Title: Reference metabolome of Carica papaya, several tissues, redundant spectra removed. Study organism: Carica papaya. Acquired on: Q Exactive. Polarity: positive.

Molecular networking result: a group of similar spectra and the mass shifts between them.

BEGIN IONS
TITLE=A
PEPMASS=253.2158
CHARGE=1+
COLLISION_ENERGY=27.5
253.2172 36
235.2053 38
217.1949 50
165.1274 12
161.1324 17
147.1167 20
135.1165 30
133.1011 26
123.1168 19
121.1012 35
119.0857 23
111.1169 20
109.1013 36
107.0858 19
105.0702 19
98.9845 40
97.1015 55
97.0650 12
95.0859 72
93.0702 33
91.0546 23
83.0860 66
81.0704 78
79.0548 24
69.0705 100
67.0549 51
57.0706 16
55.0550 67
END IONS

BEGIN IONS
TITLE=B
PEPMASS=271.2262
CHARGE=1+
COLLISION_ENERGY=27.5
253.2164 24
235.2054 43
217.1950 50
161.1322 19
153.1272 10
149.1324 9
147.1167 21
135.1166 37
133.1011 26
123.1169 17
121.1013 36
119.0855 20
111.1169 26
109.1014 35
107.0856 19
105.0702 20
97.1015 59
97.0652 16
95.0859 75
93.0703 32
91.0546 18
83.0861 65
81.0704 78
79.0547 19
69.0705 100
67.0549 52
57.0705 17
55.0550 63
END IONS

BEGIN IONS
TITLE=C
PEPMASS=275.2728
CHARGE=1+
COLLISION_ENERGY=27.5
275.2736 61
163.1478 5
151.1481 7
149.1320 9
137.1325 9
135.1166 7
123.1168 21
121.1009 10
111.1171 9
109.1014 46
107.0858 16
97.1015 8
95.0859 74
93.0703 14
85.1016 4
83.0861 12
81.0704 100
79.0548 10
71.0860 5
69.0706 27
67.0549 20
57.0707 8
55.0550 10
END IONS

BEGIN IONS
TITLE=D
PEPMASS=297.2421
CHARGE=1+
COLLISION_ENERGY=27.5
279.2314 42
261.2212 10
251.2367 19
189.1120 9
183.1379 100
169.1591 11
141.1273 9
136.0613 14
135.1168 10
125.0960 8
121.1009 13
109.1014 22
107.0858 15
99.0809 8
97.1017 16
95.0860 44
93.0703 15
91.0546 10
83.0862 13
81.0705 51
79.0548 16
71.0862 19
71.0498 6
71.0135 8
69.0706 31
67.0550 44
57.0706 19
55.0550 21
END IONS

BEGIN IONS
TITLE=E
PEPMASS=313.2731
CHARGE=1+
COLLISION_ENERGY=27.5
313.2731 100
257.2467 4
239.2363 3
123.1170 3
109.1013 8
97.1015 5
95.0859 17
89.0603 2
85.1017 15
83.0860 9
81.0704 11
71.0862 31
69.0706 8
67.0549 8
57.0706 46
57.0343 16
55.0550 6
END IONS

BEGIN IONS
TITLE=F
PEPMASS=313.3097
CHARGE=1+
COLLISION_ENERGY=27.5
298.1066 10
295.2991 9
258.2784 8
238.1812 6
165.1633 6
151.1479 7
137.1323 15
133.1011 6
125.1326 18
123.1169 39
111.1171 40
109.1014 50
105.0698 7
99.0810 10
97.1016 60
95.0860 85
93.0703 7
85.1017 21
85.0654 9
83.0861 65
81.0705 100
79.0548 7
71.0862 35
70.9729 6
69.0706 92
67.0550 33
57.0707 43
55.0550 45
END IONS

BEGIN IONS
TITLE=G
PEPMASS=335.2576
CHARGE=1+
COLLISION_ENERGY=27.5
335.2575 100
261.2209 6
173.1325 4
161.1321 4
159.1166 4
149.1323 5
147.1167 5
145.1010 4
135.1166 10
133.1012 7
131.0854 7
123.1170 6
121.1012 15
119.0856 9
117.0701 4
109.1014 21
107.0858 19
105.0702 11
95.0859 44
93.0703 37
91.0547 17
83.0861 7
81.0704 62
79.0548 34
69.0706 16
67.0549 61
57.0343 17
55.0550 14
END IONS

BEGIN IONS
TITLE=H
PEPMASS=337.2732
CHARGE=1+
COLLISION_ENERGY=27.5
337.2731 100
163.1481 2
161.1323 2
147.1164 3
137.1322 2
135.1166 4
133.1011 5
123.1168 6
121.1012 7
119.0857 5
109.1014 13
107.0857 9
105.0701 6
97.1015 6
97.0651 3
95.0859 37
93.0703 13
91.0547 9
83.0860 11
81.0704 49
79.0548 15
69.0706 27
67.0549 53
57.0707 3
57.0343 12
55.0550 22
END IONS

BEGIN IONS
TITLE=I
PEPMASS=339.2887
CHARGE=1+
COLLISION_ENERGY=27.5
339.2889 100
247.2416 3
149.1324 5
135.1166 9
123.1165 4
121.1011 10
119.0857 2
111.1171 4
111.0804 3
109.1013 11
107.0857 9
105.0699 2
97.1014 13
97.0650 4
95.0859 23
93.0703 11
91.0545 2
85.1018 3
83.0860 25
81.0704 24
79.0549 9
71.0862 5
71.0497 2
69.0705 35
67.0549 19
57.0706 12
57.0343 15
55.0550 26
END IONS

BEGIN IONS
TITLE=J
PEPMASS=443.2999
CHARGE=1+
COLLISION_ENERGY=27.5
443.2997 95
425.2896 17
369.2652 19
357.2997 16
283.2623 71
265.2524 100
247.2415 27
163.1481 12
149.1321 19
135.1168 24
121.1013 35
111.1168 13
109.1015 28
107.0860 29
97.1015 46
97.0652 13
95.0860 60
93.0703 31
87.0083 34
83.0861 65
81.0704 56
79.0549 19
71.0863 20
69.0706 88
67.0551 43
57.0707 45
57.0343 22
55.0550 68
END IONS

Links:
I vs H: delta m/z 2.0155, +H2
J vs I: delta m/z 104.0112, +C3H4O4
I vs C: delta m/z 64.0159, +CH4O3
I vs B: delta m/z 68.0625, +C5H8
I vs E: delta m/z 26.0156, +C2H2
H vs G: delta m/z 2.0156, +H2
H vs A: delta m/z 84.0574, +C5H8O
H vs D: delta m/z 40.0311, +C3H4
F vs C: delta m/z 38.0369, +H6O2

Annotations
I: C21H39O3+; most likely C21H40O4 as [M+H-H2O]+. No structure assigned. Likely class: Glycerolipids.
H: Fragment formulas: 81.0704 C6H9+, 67.0549 C5H7+. The ion is C21H37O3+.
J: Best ion formula, uncertain: C24H43O7+.
C: Peaks explained: 95.0859 C7H11+, 81.0704 C6H9+. The ion is C20H35+.
B: Assigned ions: 97.1015 C7H13+, 95.0859 C7H11+, 83.0861 C6H11+, 81.0704 C6H9+, 69.0705 C5H9+, 55.0550 C4H7+. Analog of FA 16:1; mass difference +15.9949, +O. Likely C16H30O3, observed as [M+H]+. Most simply an extra oxygen (hydroxylated or oxidized form), position undetermined. The formula is firmer than the structure.
E: The ion is C19H37O3+. Likely class: Glycerolipids.
G: The ion is C21H35O3+.
A: The ion is C16H29O2+. Likely class: Fatty Acyls.
D: The ion is C18H33O3+.
F: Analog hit: FA 22:1 | [M+H]+ | delta -26.0157 | -C2H2. So [M+H]+ of C20H40O2. Suggests C2H2 fewer. The formula is firmer than the structure.
